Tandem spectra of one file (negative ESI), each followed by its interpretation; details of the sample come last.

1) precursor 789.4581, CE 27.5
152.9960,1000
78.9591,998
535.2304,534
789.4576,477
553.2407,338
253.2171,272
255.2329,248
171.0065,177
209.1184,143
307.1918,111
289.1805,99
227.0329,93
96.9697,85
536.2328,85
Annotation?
Ion formula C40H70O13P-; adduct and structure open. Likely class: Glycerophospholipids.
Peak formulas, by exact mass: 78.9591 O3P- | 96.9697 H2O4P- | 152.9960 C3H6O5P- | 171.0065 C3H8O6P- | 209.1184 C12H17O3- | 227.0329 C6H12O7P- | 253.2171 C16H29O2- | 255.2329 C16H31O2- | 289.1805 C18H25O3- | 307.1918 C18H27O4- | 535.2304 C24H40O11P- | 553.2407 C24H42O12P- | 789.4576 precursor

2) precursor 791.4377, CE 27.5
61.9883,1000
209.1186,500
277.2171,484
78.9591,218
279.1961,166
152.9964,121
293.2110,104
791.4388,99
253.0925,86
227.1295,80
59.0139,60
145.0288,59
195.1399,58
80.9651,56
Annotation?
Unassigned.

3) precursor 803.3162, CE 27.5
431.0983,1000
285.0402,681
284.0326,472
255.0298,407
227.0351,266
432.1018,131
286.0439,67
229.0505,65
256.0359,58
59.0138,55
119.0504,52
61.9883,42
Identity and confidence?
Unassigned.
